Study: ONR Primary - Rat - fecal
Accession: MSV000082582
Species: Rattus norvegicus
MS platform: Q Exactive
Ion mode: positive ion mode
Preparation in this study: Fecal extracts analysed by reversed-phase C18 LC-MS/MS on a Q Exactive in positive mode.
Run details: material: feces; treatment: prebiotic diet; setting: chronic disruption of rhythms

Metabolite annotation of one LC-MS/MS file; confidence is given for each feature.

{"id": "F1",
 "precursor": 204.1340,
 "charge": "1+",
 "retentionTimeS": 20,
 "peakList": [[204.1348, 100, "C8H18N3O3+ (precursor)"], [158.1289, 45, "C7H16N3O+"], [134.0812, 25, "C5H12NO3+"], [126.0550, 18, "C6H8NO2+"], [71.0495, 16, "C4H7O+"], [71.0607, 14, "C3H7N2+"], [84.0445, 12, "C4H6NO+"], [84.0809, 10, "C5H10N+"], [183.0414, 10], [57.0452, 9, "C2H5N2+"], [138.0550, 9], [187.0090, 7], [144.0656, 6, "C6H10NO3+"], [130.0863, 6, "C6H12NO2+"], [117.0546, 5, "C5H9O3+"], [129.1022, 4, "C6H13N2O+"], [192.0468, 4], [70.0655, 4, "C4H8N+"]]}
Result: Likely formula C8H17N3O3 ([M+H]+, ion C8H18N3O3+).
Possible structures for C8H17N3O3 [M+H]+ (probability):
  CN=C(NC)NCCCC(O)C(=O)O (in silico): 20%
  other: 80%

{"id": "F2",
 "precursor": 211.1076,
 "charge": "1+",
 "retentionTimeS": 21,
 "peakList": [[167.1180, 100, "C9H15N2O+"], [211.1077, 68, "C10H15N2O3+ (precursor)"], [109.0761, 11, "C6H9N2+"], [151.0866, 10, "C8H11N2O+"], [152.0708, 9, "C8H10NO2+"], [101.0598, 7, "C5H9O2+"], [122.0837, 6], [124.0870, 5], [123.0919, 5, "C7H11N2+"], [110.0600, 4, "C6H8NO+"], [141.0655, 4, "C6H9N2O2+"], [168.1229, 4], [166.0978, 4], [55.0548, 4], [111.0554, 3], [170.0924, 3]]}
Result: Ion formula C10H15N2O3+; adduct and structure open.

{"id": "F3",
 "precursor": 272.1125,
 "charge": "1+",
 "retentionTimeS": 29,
 "peakList": [[272.1122, 100, "C12H18NO6+ (precursor)"], [91.0543, 56, "C7H7+"], [70.0655, 42, "C4H8N+"], [99.0442, 35, "C5H7O2+"], [127.0389, 34, "C6H7O3+"], [83.0494, 34, "C5H7O+"], [154.0863, 33, "C8H12NO2+"], [111.0440, 30, "C6H7O2+"], [69.0337, 26, "C4H5O+"], [60.0450, 26, "C2H6NO+"], [100.0392, 23, "C4H6NO2+"], [137.0599, 22, "C8H9O2+"], [109.0285, 21, "C6H5O2+"], [81.0337, 19, "C5H5O+"], [81.0700, 18, "C6H9+"], [84.0810, 16, "C5H10N+"], [119.0493, 16, "C8H7O+"], [166.0865, 15, "C9H12NO2+"]]}
Result: Tentative composition C12H18NO6+.

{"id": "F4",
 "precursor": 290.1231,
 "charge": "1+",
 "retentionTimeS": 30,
 "peakList": [[272.1128, 100, "C12H18NO6+"], [91.0544, 49, "C7H7+"], [154.0861, 30, "C8H12NO2+"], [100.0394, 24, "C4H6NO2+"], [144.1018, 23, "C7H14NO2+"], [84.0810, 19, "C5H10N+"], [86.0966, 12, "C5H12N+"], [137.0598, 12, "C8H9O2+"], [69.0338, 10, "C4H5O+"], [60.0449, 9, "C2H6NO+"], [119.0489, 9, "C8H7O+"], [173.1291, 8], [83.0496, 7, "C5H7O+"], [81.0699, 7, "C6H9+"], [85.0286, 7, "C4H5O2+"], [136.0755, 6, "C8H10NO+"], [111.0441, 6, "C6H7O2+"], [172.0966, 6, "C8H14NO3+"]]}
Result: Likely formula C12H19NO7 ([M+H]+, ion C12H20NO7+).

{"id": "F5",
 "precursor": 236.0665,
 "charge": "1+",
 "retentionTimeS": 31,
 "peakList": [[218.0563, 100, "C10H8N3O3+"], [190.0610, 25, "C9H8N3O2+"], [178.0613, 20, "C8H8N3O2+"], [236.0675, 16, "C10H10N3O4+ (precursor)"], [114.1028, 7], [160.0510, 6, "C8H6N3O+"], [219.0595, 5], [146.0714, 5, "C8H8N3+"], [190.0979, 5], [101.0598, 3]]}
Result: Likely formula C10H9N3O4 ([M+H]+, ion C10H10N3O4+).

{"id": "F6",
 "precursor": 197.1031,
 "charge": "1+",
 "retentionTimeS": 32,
 "peakList": [[197.1036, 100, "C8H13N4O2+ (precursor)"], [94.0652, 40, "C6H8N+"], [138.0551, 34, "C7H8NO2+"], [137.0712, 22, "C7H9N2O+"], [60.0561, 21], [120.0444, 18, "C7H6NO+"], [153.1135, 15, "C7H13N4+"], [136.0872, 12, "C7H10N3+"], [136.0760, 7], [155.0819, 6, "C7H11N2O2+"], [111.0918, 6, "C6H11N2+"], [137.0598, 6], [162.0665, 5, "C8H8N3O+"], [97.0765, 3, "C5H9N2+"], [96.0446, 3, "C5H6NO+"], [137.1075, 3], [113.9631, 3], [84.0446, 2, "C4H6NO+"]]}
Result: Tentative composition C8H13N4O2+.

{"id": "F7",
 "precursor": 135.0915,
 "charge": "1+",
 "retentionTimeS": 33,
 "peakList": [[135.0916, 100, "C8H11N2+ (precursor)"], [91.0543, 22, "C7H7+"], [119.0492, 10], [107.0495, 8], [79.0545, 7, "C6H7+"], [75.9356, 6], [117.9598, 2], [55.9348, 2], [76.9334, 2], [93.9465, 1], [116.9615, 1], [107.0861, 1], [107.0604, 1, "C6H7N2+"], [117.0695, 1], [118.0652, 1, "C8H8N+"], [97.8742, 1], [74.0604, 1], [59.9308, 1]]}
Result: Ion formula C8H11N2+; adduct and structure open.

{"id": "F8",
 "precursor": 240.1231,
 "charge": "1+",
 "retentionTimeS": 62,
 "peakList": [[240.1227, 100, "C12H18NO4+ (precursor)"], [140.0708, 54, "C7H10NO2+"], [101.0599, 25, "C5H9O2+"], [89.0599, 11, "C4H9O2+"], [152.0713, 7, "C8H10NO2+"], [89.0083, 7], [83.0489, 6, "C5H7O+"]]}
Result: Tentative composition C12H18NO4+.

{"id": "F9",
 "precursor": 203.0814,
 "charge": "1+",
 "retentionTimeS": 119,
 "peakList": [[157.0760, 100, "C10H9N2+"], [203.0816, 90, "C11H11N2O2+ (precursor)"], [130.0655, 15, "C9H8N+"], [86.0969, 6], [84.9598, 4], [132.9646, 4], [148.0070, 4], [75.0211, 3]]}
Result: Ion formula C11H11N2O2+; adduct and structure open.
Possible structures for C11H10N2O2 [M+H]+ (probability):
  Imino-tryptophan, N=C(Cc1c[nH]c2ccccc12)C(=O)O: 11%
  other: 89%

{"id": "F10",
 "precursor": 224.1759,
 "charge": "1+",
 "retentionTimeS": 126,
 "peakList": [[109.0761, 100, "C6H9N2+"], [224.1762, 68, "C12H22N3O+ (precursor)"], [126.1027, 44, "C6H12N3+"], [206.1655, 10, "C12H20N3+"], [165.0555, 6], [93.0701, 3]]}
Result: Likely formula C12H21N3O ([M+H]+, ion C12H22N3O+).

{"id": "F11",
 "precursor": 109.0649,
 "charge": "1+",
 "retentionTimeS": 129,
 "peakList": [[81.0701, 100, "C6H9+"], [87.0042, 100], [109.0649, 83, "C7H9O+ (precursor)"], [79.0545, 63, "C6H7+"], [67.0546, 17, "C5H7+"], [96.0095, 13], [53.0392, 13, "C4H5+"], [81.0337, 13, "C5H5O+"], [72.9375, 12], [77.9990, 6], [90.9477, 5], [94.0414, 5], [86.0065, 4], [91.0544, 4]]}
Result: Ion formula C7H9O+; adduct and structure open.

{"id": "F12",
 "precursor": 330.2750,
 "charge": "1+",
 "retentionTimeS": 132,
 "peakList": [[242.1752, 100, "C13H24NO3+"], [330.2757, 54, "C17H36N3O3+ (precursor)"], [72.0811, 47, "C4H10N+"], [313.2493, 34, "C17H33N2O3+"], [259.2013, 9, "C13H27N2O3+"], [224.1662, 6], [242.1966, 3]]}
Result: Likely formula C17H35N3O3 ([M+H]+, ion C17H36N3O3+).
Possible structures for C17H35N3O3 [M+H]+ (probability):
  NCCCCNCCCNC(=O)CCCCCCCCC(=O)O (in silico): 14%
  NCCCNCCCCNC(=O)CCCCCCCCC(=O)O (in silico): 7%
  other: 79%

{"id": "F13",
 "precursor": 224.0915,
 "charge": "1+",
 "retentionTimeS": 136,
 "peakList": [[164.0707, 100, "C9H10NO2+"], [109.0762, 12], [93.0698, 4, "C7H9+"], [126.1026, 4], [224.0932, 4, "C11H14NO4+ (precursor)"], [107.0491, 4], [153.1022, 4], [134.1459, 3], [165.0556, 3]]}
Result: Ion formula C11H14NO4+; adduct and structure open.

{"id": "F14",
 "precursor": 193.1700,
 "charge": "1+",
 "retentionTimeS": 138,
 "peakList": [[123.0917, 100, "C7H11N2+"], [193.1700, 93, "C12H21N2+ (precursor)"], [71.0859, 16, "C5H11+"], [135.0441, 15], [133.1011, 5, "C10H13+"], [58.0657, 5, "C3H8N+"], [124.0953, 4], [147.0635, 4]]}
Result: Tentative composition C12H21N2+.

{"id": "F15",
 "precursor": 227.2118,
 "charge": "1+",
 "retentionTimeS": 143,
 "peakList": [[156.1384, 100, "C9H18NO+"], [227.2121, 70, "C13H27N2O+ (precursor)"], [86.0965, 4, "C5H12N+"]]}
Result: Ion formula C13H27N2O+; adduct and structure open.

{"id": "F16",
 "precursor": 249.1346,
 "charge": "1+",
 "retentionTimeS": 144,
 "peakList": [[175.0867, 100, "C10H11N2O+"], [232.1082, 55, "C12H14N3O2+"], [206.1290, 46, "C11H16N3O+"], [149.1073, 28, "C9H13N2+"], [139.0864, 17, "C7H11N2O+"], [189.1023, 17, "C11H13N2O+"], [249.1341, 14, "C12H17N4O2+ (precursor)"], [84.9598, 10], [192.9109, 9], [176.0902, 3], [233.1113, 3]]}
Result: Tentative composition C12H17N4O2+.

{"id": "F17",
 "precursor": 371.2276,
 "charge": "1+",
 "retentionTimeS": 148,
 "peakList": [[89.0598, 100, "C4H9O2+"], [133.0860, 46, "C6H13O3+"], [177.1122, 10, "C8H17O4+"], [87.0441, 5, "C4H7O2+"], [99.0441, 4, "C5H7O2+"]]}
Result: Ion formula C16H35O9+; adduct and structure open. Likely class: Organooxygen compounds.

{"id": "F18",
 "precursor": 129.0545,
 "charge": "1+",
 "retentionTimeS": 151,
 "peakList": [[55.0548, 100, "C4H7+"], [83.0493, 51, "C5H7O+"], [101.0598, 34, "C5H9O2+"], [59.0496, 19, "C3H7O+"], [55.9349, 12], [111.0442, 12, "C6H7O2+"], [88.9525, 12], [84.0810, 6], [70.9422, 5], [97.0077, 4], [86.0061, 4], [82.0655, 4], [88.9686, 4], [88.0759, 4]]}
Result: Likely formula C6H8O3 ([M+H]+, ion C6H9O3+). Likely class: Lactones.
Possible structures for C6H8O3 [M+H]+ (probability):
  Oxepane-2,7-dione, O=C1CCCCC(=O)O1: 14%
  other: 86%

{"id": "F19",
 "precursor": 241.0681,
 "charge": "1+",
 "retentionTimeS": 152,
 "peakList": [[241.0685, 100, "C9H14NaO6+ (precursor)"], [169.0473, 27, "C6H10NaO4+"], [179.1042, 4], [218.9943, 3], [189.0441, 3], [154.9786, 3], [156.9949, 2], [175.0057, 2], [91.9114, 2], [114.0645, 1]]}
Result: Likely formula C9H14O6 ([M+Na]+, ion C9H14NaO6+).

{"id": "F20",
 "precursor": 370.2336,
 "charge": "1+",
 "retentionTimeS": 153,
 "peakList": [[370.2336, 100, "C18H32N3O5+ (precursor)"], [110.0713, 45, "C5H8N3+"], [156.0768, 22, "C6H10N3O2+"], [324.2288, 21, "C17H30N3O3+"], [112.0869, 5, "C5H10N3+"], [95.0603, 5, "C5H7N2+"], [326.2444, 2, "C17H32N3O3+"]]}
Result: Tentative composition C18H32N3O5+. Likely class: Carboxylic acids and derivatives.
